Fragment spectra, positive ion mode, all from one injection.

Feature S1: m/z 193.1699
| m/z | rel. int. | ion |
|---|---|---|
| 94.0667 | 4 |  |
| 107.0500 | 3 |  |
| 110.0700 | 6 |  |
| 121.0739 | 6 |  |
| 122.0837 | 5 |  |
| 123.0443 | 3 |  |
| 123.0935 | 2 |  |
| 135.0434 | 4 |  |
| 135.0916 | 16 | C8H11N2+ (C4H10 lost) |
| 136.0994 | 82 | C8H12N2+• |
| 137.0755 | 3 |  |
| 137.1072 | 100 | C8H13N2+ (C4H8 lost) |
| 138.0658 | 26 |  |
| 138.1109 | 6 |  |
| 149.1073 | 15 | C9H13N2+ (C3H8 lost) |
| 150.1154 | 4 |  |
| 151.1266 | 3 |  |
| 163.1208 | 2 |  |
| 178.1481 | 4 |  |
| 193.1705 | 64 | precursor |
Interpretation: C12H21N2+; most likely C12H20N2 as [M+H]+. No structure assigned. Likely class: Diazines. Observed at 5.7 min.
Ranked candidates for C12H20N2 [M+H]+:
  Pyrazine, trimethyl(3-methylbutyl)-, Cc1nc(C)c(CCC(C)C)nc1C: 49%
  2,3,5-Trimethyl-6-(2-methylbutyl)pyrazine, CCC(C)Cc1nc(C)c(C)nc1C: 15%
  something else: 36%

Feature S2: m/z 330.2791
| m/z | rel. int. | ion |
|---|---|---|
| 205.1460 | 30 | C13H19NO+• |
| 206.1471 | 3 |  |
| 274.2165 | 100 | C18H28NO+ (C4H8 lost) |
| 275.2200 | 14 |  |
| 330.2795 | 23 | precursor |
Interpretation: Ion formula C22H36NO+; adduct and structure open. Observed at 5.6 min.

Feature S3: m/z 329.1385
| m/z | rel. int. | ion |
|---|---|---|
| 103.0548 | 5 | C8H7+ |
| 107.0498 | 9 | C7H7O+ |
| 117.0697 | 5 | C9H9+ |
| 121.0650 | 10 | C8H9O+ |
| 131.0494 | 9 | C9H7O+ |
| 132.0549 | 3 |  |
| 134.0732 | 3 |  |
| 135.0441 | 10 | C8H7O2+ |
| 135.0813 | 5 | C9H11O+ |
| 137.0605 | 7 | C8H9O2+ |
| 145.0651 | 5 | C10H9O+ |
| 146.0725 | 33 | C10H10O+• |
| 147.0441 | 3 |  |
| 147.0796 | 17 |  |
| 149.0592 | 10 | C9H9O2+ |
| 151.0756 | 18 | C9H11O2+ |
| 161.0608 | 3 |  |
| 162.0674 | 16 | C10H10O2+• |
| 163.0755 | 44 | C10H11O2+ |
| 164.0800 | 7 |  |
| 167.0716 | 4 |  |
| 177.0545 | 30 | C10H9O3+ |
| 177.0910 | 17 | C11H13O2+ |
| 178.0597 | 4 |  |
| 178.0987 | 100 | C11H14O2+• |
| 179.1028 | 11 |  |
| 272.1064 | 3 |  |
| 329.1391 | 4 | precursor |
Interpretation: Ion formula C19H21O5+; adduct and structure open. Observed at 6.2 min.
Ranked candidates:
  Kadsurenin M, COc1ccc(C2Oc3c(OC)cc(C=O)cc3C2C)cc1OC as [M+H]+: 5%
  COc1ccc(C2Oc3cc(C(C)=O)ccc3OC2C)cc1OC as [M+H]+ (in silico): 4%
  COc1ccc(C(O)C(C)Oc2ccc(C=O)cc2OC)cc1OC as [M+H-H2O]+ (in silico): 3%
  something else: 88%

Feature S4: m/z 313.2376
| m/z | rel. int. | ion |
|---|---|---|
| 81.0687 | 5 |  |
| 83.0486 | 6 | C5H7O+ |
| 93.0713 | 9 |  |
| 95.0857 | 10 | C7H11+ |
| 99.0822 | 10 |  |
| 105.0698 | 11 | C8H9+ |
| 107.0866 | 13 | C8H11+ |
| 109.1006 | 13 | C8H13+ |
| 119.0844 | 10 |  |
| 123.1172 | 5 | C9H15+ |
| 125.0974 | 5 |  |
| 127.1103 | 10 |  |
| 133.1006 | 13 | C10H13+ |
| 135.1163 | 15 | C10H15+ |
| 141.1275 | 100 | C9H17O+ |
| 142.1310 | 8 |  |
| 145.1011 | 7 | C11H13+ |
| 151.1115 | 7 | C10H15O+ |
| 153.1263 | 16 |  |
| 161.1311 | 9 |  |
| 163.1145 | 8 |  |
| 167.1183 | 20 |  |
| 169.1216 | 12 | C10H17O2+ |
| 259.2087 | 5 |  |
| 270.1244 | 8 |  |
| 277.2158 | 21 | C18H29O2+ (2 H2O lost) |
| 278.2190 | 5 |  |
| 295.2248 | 14 |  |
Interpretation: Ion formula C18H33O4+; adduct and structure open. Another ion of the same compound would help confirm this. Observed at 5.6 min.

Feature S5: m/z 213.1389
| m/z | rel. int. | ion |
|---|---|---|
| 107.0613 | 2 |  |
| 121.0763 | 19 | C7H9N2+ (C7H8 lost) |
| 122.0840 | 100 | C7H10N2+• |
| 123.0869 | 5 |  |
| 135.0915 | 4 |  |
| 213.1385 | 29 | precursor |
Interpretation: C14H17N2+; most likely C14H16N2 as [M+H]+. No structure assigned. Observed at 5.7 min.
Ranked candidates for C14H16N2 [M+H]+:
  3,5-dimethyl-2-(2-phenylethyl)pyrazine, Cc1cnc(CCc2ccccc2)c(C)n1: 9%
  2,5-dimethyl-3-(2-phenylethyl)pyrazine, Cc1cnc(C)c(CCc2ccccc2)n1 (in silico): 3%
  something else: 88%

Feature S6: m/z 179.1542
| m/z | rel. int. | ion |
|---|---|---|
| 80.0508 | 3 |  |
| 82.0657 | 2 |  |
| 94.0656 | 3 |  |
| 95.0618 | 3 |  |
| 107.0618 | 3 |  |
| 108.0681 | 8 |  |
| 121.0292 | 12 |  |
| 121.0766 | 23 | C7H9N2+ (C4H10 lost) |
| 122.0841 | 100 | C7H10N2+• |
| 123.0913 | 89 | C7H11N2+ (C4H8 lost) |
| 124.0953 | 5 |  |
| 135.0910 | 17 | C8H11N2+ (C3H8 lost) |
| 136.0996 | 11 | C8H12N2+• |
| 137.1063 | 5 |  |
| 138.0664 | 6 |  |
| 149.0236 | 23 |  |
| 150.0277 | 4 |  |
| 164.1312 | 3 |  |
| 179.1548 | 49 | precursor |
Interpretation: C11H19N2+; most likely C11H18N2 as [M+H]+. No structure assigned. Observed at 5.7 min.
Ranked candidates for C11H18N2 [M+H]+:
  Cc1cnc(C)c(CCC(C)C)n1: 48%
  3,5-dimethyl-2-(3-methylbutyl)pyrazine, Cc1cnc(CCC(C)C)c(C)n1: 12%
  5-Isopentyl-2,3-dimethylpyrazine, Cc1ncc(CCC(C)C)nc1C: 4%
  something else: 36%

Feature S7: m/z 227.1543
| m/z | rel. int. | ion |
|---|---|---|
| 121.0760 | 3 |  |
| 135.0916 | 16 | C8H11N2+ (C7H8 lost) |
| 136.0993 | 100 | C8H12N2+• |
| 137.1024 | 8 |  |
| 149.1068 | 2 |  |
| 227.1540 | 35 | precursor |
Interpretation: C15H19N2+; most likely C15H18N2 as [M+H]+. No structure assigned. Observed at 5.7 min.
Ranked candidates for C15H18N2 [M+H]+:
  2,3,5-trimethyl-6-(2-phenylethyl)pyrazine, Cc1nc(C)c(CCc2ccccc2)nc1C: 19%
  something else: 81%

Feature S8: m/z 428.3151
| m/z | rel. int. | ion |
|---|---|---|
| 103.0536 | 5 | C8H7+ |
| 120.0811 | 100 | C8H10N+ |
| 121.0835 | 8 |  |
| 131.0467 | 5 |  |
| 149.0613 | 5 |  |
| 166.0864 | 41 | C9H12NO2+ |
| 311.2888 | 4 |  |
| 414.2471 | 5 |  |
Interpretation: C27H42NO3+; most likely C27H41NO3 as [M+H]+. No structure assigned. Observed at 8.6 min.

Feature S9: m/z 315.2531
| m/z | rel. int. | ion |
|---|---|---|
| 79.0541 | 20 | C6H7+ |
| 81.0706 | 86 | C6H9+ |
| 91.0548 | 18 | C7H7+ |
| 93.0705 | 30 | C7H9+ |
| 95.0858 | 100 | C7H11+ |
| 97.0650 | 17 | C6H9O+ |
| 99.0806 | 19 | C6H11O+ |
| 105.0699 | 50 | C8H9+ |
| 107.0853 | 33 | C8H11+ |
| 109.1018 | 52 | C8H13+ |
| 113.0965 | 22 | C7H13O+ |
| 119.0852 | 38 | C9H11+ |
| 121.1024 | 48 |  |
| 123.1167 | 31 | C9H15+ |
| 131.0868 | 25 |  |
| 133.1014 | 69 | C10H13+ |
| 135.1159 | 46 |  |
| 137.1323 | 29 | C10H17+ |
| 145.0984 | 22 |  |
| 147.1168 | 63 | C11H15+ |
| 149.0952 | 19 |  |
| 149.1325 | 56 | C11H17+ |
| 151.1132 | 36 |  |
| 159.1162 | 24 | C12H15+ |
| 161.1324 | 35 | C12H17+ |
| 163.1482 | 26 | C12H19+ |
| 279.2307 | 44 |  |
| 313.2600 | 17 |  |
Interpretation: C18H35O4+; most likely C18H34O4 as [M+H]+. No structure assigned. Observed at 6.3 min.

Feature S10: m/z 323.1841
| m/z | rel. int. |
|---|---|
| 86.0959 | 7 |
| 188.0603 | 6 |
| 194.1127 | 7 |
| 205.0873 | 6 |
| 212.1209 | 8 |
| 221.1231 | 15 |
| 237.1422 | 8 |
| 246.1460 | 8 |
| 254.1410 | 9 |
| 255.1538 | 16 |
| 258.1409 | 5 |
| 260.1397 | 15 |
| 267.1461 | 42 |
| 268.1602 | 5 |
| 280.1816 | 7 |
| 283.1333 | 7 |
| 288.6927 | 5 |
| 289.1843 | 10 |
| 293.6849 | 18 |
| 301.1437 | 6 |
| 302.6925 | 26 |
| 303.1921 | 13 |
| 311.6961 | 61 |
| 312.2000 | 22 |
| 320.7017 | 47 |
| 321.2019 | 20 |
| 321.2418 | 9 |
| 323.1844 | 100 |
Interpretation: No confident match or formula. Observed at 7.2 min.

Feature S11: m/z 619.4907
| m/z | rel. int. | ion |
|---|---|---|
| 319.2270 | 2 |  |
| 321.2399 | 100 | C18H34NaO3+ |
| 322.2438 | 22 |  |
| 331.9534 | 4 |  |
| 351.9586 | 2 |  |
| 393.9697 | 8 |  |
| 395.9657 | 2 |  |
| 413.9761 | 5 |  |
| 415.9730 | 5 |  |
| 455.9856 | 8 |  |
| 475.9971 | 8 |  |
| 477.9885 | 17 |  |
| 540.0054 | 45 |  |
| 541.0108 | 2 |  |
| 558.0164 | 15 |  |
Interpretation: Ion formula C36H68NaO6+; adduct and structure open. Observed at 7.9 min.

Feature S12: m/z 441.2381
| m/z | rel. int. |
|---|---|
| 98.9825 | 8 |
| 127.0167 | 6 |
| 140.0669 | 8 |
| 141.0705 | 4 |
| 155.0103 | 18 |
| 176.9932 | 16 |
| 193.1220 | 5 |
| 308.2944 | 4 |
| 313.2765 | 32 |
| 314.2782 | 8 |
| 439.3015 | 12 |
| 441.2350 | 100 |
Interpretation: Unknown. Observed at 7.9 min.

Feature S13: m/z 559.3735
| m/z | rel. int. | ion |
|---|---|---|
| 84.0457 | 7 |  |
| 103.0536 | 3 |  |
| 120.0809 | 93 | C8H10N+ |
| 121.0845 | 10 |  |
| 122.0599 | 10 | C7H8NO+ |
| 130.0500 | 59 | C5H8NO3+ |
| 131.0532 | 9 |  |
| 135.1163 | 2 |  |
| 149.0587 | 5 |  |
| 166.0864 | 100 | C9H12NO2+ |
| 167.0903 | 6 |  |
| 185.1101 | 4 |  |
| 186.0916 | 66 | C12H12NO+ |
| 187.0941 | 10 |  |
| 204.1016 | 3 |  |
| 231.1144 | 7 |  |
| 232.0971 | 39 | C13H14NO3+ |
| 233.0992 | 8 |  |
| 247.2409 | 4 |  |
| 249.1247 | 3 |  |
| 265.2545 | 10 |  |
| 266.2581 | 3 |  |
| 277.1171 | 30 |  |
| 278.1048 | 15 | C17H14N2O2+• |
| 295.1290 | 50 | C14H19N2O5+ |
| 296.1342 | 8 |  |
| 339.2930 | 3 |  |
| 394.2958 | 3 |  |
Interpretation: Ion formula C32H51N2O6+; adduct and structure open. Likely class: Carboxylic acids and derivatives. Observed at 8.1 min.

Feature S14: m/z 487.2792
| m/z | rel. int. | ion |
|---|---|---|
| 148.9976 | 29 | C2H7NaO4P+ |
| 176.9933 | 4 | C3H7NaO5P+ |
| 223.0335 | 10 | C5H13NaO6P+ |
| 339.2882 | 22 | C19H40NaO3+ |
| 340.2897 | 7 |  |
| 365.1031 | 4 |  |
| 379.2764 | 8 |  |
| 441.2373 | 6 | C21H39NaO6P+ (C2H6O lost) |
| 469.2729 | 4 |  |
| 487.2804 | 100 | precursor |
Interpretation: C23H45NaO7P+; most likely C23H45O7P as [M+Na]+. No structure assigned. Observed at 8.0 min.
Ranked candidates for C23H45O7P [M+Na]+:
  CCCCCCCCC=CCCCCCCCC(=O)OCC(O)COP(=O)(O)OCC: 45%
  CCCCCCCCC=CCCCCCCCC(=O)OCC(O)COP(=O)(OC)OC: 25%
  something else: 30%

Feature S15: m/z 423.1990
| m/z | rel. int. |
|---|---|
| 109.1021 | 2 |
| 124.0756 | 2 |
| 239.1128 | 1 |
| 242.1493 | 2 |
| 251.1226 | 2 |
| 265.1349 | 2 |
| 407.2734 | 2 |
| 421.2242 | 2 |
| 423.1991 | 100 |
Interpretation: Unassigned. Observed at 6.1 min.

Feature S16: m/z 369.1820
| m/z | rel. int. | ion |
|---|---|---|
| 105.0708 | 9 | C8H9+ |
| 115.0571 | 5 |  |
| 132.0815 | 6 | C9H10N+ |
| 148.1138 | 12 |  |
| 155.0843 | 5 |  |
| 165.0686 | 6 |  |
| 167.0693 | 4 |  |
| 170.0986 | 5 |  |
| 176.1059 | 16 |  |
| 180.0808 | 5 | C13H10N+ |
| 182.0970 | 42 | C13H12N+ |
| 188.1414 | 18 |  |
| 189.1428 | 4 |  |
| 199.0921 | 4 |  |
| 210.0921 | 100 | C14H12NO+ |
| 211.0954 | 16 |  |
| 227.1186 | 4 | C14H15N2O+ |
| 238.0860 | 7 | C15H12NO2+ |
| 239.1156 | 6 |  |
| 295.1803 | 6 | C19H23N2O+ (C2H2O3 lost) |
| 323.1772 | 18 |  |
| 324.1706 | 5 |  |
| 367.2178 | 10 |  |
Interpretation: C21H25N2O4+; most likely C21H24N2O4 as [M+H]+. No structure assigned. Observed at 5.9 min.

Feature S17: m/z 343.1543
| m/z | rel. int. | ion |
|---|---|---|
| 105.0705 | 7 | C8H9+ |
| 121.0630 | 5 |  |
| 132.0562 | 3 |  |
| 133.0650 | 18 | C9H9O+ |
| 137.0588 | 6 |  |
| 147.0799 | 5 | C10H11O+ |
| 149.0587 | 5 |  |
| 150.0674 | 4 |  |
| 151.0753 | 11 | C9H11O2+ |
| 161.0598 | 87 | C10H9O2+ |
| 162.0640 | 19 |  |
| 163.0752 | 14 | C10H11O2+ |
| 164.0821 | 4 |  |
| 165.0905 | 13 | C10H13O2+ |
| 175.0748 | 10 | C11H11O2+ |
| 176.0831 | 53 | C11H12O2+• |
| 177.0540 | 21 | C10H9O3+ |
| 177.0896 | 11 |  |
| 179.0706 | 12 | C10H11O3+ |
| 179.1077 | 3 |  |
| 181.0856 | 19 | C10H13O3+ |
| 192.0783 | 27 | C11H12O3+• |
| 193.0860 | 100 | C11H13O3+ |
| 194.0906 | 14 |  |
| 195.1004 | 4 |  |
| 207.1016 | 31 | C12H15O3+ |
| 208.1089 | 92 | C12H16O3+• |
| 209.1136 | 9 |  |
Interpretation: Ion formula C20H23O5+; adduct and structure open. Observed at 5.7 min.

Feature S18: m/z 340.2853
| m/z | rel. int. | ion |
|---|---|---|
| 81.0700 | 5 | C6H9+ |
| 83.0863 | 12 | C6H11+ |
| 95.0854 | 10 | C7H11+ |
| 97.1017 | 5 | C7H13+ |
| 105.0699 | 8 | C8H9+ |
| 107.0862 | 6 | C8H11+ |
| 109.1022 | 15 | C8H13+ |
| 123.1167 | 12 | C9H15+ |
| 133.1019 | 10 | C10H13+ |
| 135.1180 | 4 | C10H15+ |
| 137.0957 | 7 | C9H13O+ |
| 137.1306 | 5 |  |
| 142.1587 | 34 | C9H20N+ |
| 147.1165 | 5 | C11H15+ |
| 149.1364 | 5 |  |
| 151.1122 | 5 | C10H15O+ |
| 154.1233 | 21 | C9H16NO+ |
| 161.1332 | 7 | C12H17+ |
| 172.1348 | 16 |  |
| 175.1467 | 4 |  |
| 245.2269 | 9 | C18H29+ (C2H9NO3 lost) |
| 263.2394 | 11 |  |
| 280.2634 | 63 | C18H34NO+ (C2H4O2 lost) |
| 281.2657 | 13 |  |
| 298.2738 | 100 | C18H36NO2+ (C2H2O lost) |
| 299.2801 | 12 |  |
| 322.2755 | 6 | C20H36NO2+ (H2O lost) |
| 340.2853 | 66 | precursor |
Interpretation: C20H38NO3+; most likely C20H37NO3 as [M+H]+. No structure assigned. Observed at 7.9 min.

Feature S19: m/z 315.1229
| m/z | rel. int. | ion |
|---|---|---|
| 103.0544 | 31 | C8H7+ |
| 104.0577 | 7 |  |
| 105.0694 | 8 | C8H9+ |
| 121.0648 | 7 | C8H9O+ |
| 123.0433 | 10 | C7H7O2+ |
| 131.0482 | 42 |  |
| 132.0538 | 6 |  |
| 133.0640 | 9 |  |
| 135.0436 | 15 | C8H7O2+ |
| 135.0797 | 11 | C9H11O+ |
| 137.0590 | 32 | C8H9O2+ |
| 141.1267 | 5 |  |
| 146.0720 | 12 | C10H10O+• |
| 147.0436 | 19 | C9H7O2+ |
| 148.0489 | 12 |  |
| 149.0600 | 41 | C9H9O2+ |
| 150.0626 | 6 |  |
| 162.0670 | 4 |  |
| 163.0755 | 36 | C10H11O2+ |
| 164.0826 | 100 | C10H12O2+• |
| 165.0707 | 5 | C13H9+ |
| 177.0540 | 27 | C10H9O3+ |
| 178.0966 | 9 |  |
| 183.0827 | 7 |  |
| 201.0968 | 4 |  |
| 211.0733 | 8 |  |
| 257.0815 | 31 | C15H13O4+ (C3H6O lost) |
| 258.0848 | 6 |  |
Interpretation: C18H19O5+; most likely C18H18O5 as [M+H]+. No structure assigned. Observed at 5.7 min.

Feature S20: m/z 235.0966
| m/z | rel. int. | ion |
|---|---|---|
| 103.0547 | 4 |  |
| 105.0705 | 27 | C8H9+ |
| 110.0357 | 12 | C6H6O2+• |
| 115.0555 | 3 |  |
| 121.0758 | 3 |  |
| 123.0444 | 100 | C7H7O2+ |
| 124.0487 | 7 |  |
| 129.0685 | 9 |  |
| 130.0746 | 3 |  |
| 131.0502 | 5 | C9H7O+ |
| 133.0648 | 24 | C9H9O+ |
| 151.0748 | 96 | C9H11O2+ (C4H4O2 lost) |
| 152.0846 | 4 |  |
| 157.0661 | 4 |  |
| 160.0506 | 6 |  |
| 175.0770 | 14 |  |
| 176.0787 | 4 |  |
| 193.0854 | 4 | C11H13O3+ (C2H2O lost) |
| 233.1163 | 26 |  |
Interpretation: C13H15O4+; most likely C13H14O4 as [M+H]+. No structure assigned. Observed at 5.9 min.
Ranked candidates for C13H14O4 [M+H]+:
  [2-acetyloxy-4-[(E)-prop-1-enyl]phenyl] acetate, CC=Cc1ccc(OC(C)=O)c(OC(C)=O)c1: 16%
  (2-acetyloxy-3-prop-2-enylphenyl) acetate, C=CCc1cccc(OC(C)=O)c1OC(C)=O: 7%
  (4-acetyl-3-hydroxy-2-prop-2-enylphenyl) acetate, C=CCc1c(OC(C)=O)ccc(C(C)=O)c1O: 3%
  something else: 74%

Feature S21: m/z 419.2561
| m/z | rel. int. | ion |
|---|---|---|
| 79.0538 | 8 | C6H7+ |
| 83.0870 | 7 |  |
| 93.0705 | 16 | C7H9+ |
| 95.0854 | 10 | C7H11+ |
| 97.1020 | 6 | C7H13+ |
| 98.9844 | 44 | H4O4P+ |
| 107.0862 | 8 | C8H11+ |
| 109.1009 | 8 | C8H13+ |
| 120.0814 | 7 |  |
| 121.1022 | 9 | C9H13+ |
| 123.1184 | 6 |  |
| 135.1175 | 22 | C10H15+ |
| 149.1335 | 6 | C11H17+ |
| 155.0104 | 100 | C3H8O5P+ |
| 156.0162 | 6 |  |
| 195.0864 | 9 |  |
| 247.2402 | 8 |  |
| 265.2529 | 6 | C18H33O+ |
Interpretation: Ion formula C21H40O6P+; adduct and structure open. Observed at 7.6 min.

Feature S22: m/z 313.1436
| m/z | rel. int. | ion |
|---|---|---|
| 103.0550 | 10 | C8H7+ |
| 107.0496 | 9 | C7H7O+ |
| 121.0646 | 9 | C8H9O+ |
| 123.0443 | 17 | C7H7O2+ |
| 131.0493 | 18 | C9H7O+ |
| 135.0455 | 7 |  |
| 135.0795 | 7 |  |
| 137.0592 | 7 | C8H9O2+ |
| 146.0724 | 48 | C10H10O+• |
| 147.0446 | 16 | C9H7O2+ |
| 147.0790 | 13 |  |
| 149.0592 | 13 | C9H9O2+ |
| 151.0756 | 17 | C9H11O2+ |
| 155.0857 | 12 | C12H11+ |
| 161.0602 | 10 | C10H9O2+ |
| 162.0675 | 16 | C10H10O2+• |
| 163.0753 | 36 | C10H11O2+ |
| 164.0821 | 18 |  |
| 165.0698 | 10 | C13H9+ |
| 173.0593 | 7 | C11H9O2+ |
| 177.0915 | 21 | C11H13O2+ |
| 178.0987 | 46 | C11H14O2+• |
| 183.0791 | 15 |  |
| 211.0755 | 27 | C14H11O2+ |
| 229.0850 | 8 |  |
| 239.0692 | 12 |  |
| 257.0804 | 100 | C15H13O4+ (C4H8 lost) |
| 258.0836 | 16 |  |
Interpretation: Ion formula C19H21O4+; adduct and structure open. Observed at 5.7 min.

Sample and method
Source given for the study: food metagenome
Instrument: maXis
Preparation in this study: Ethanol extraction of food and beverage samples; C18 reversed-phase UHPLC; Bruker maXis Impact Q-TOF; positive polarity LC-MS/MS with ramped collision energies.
Study design: A reference collection of about 3500 food and beverage samples from the Global FoodOmics Project, analysed by untargeted LC-MS/MS to support a food-specific spectral search tool. The runs are not arranged as a controlled experiment with comparison groups.
Extract: ethanol
Method: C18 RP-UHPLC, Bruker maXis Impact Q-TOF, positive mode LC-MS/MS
Material: food and beverage
Dataset: Global Foodomics dataset 3500
Repository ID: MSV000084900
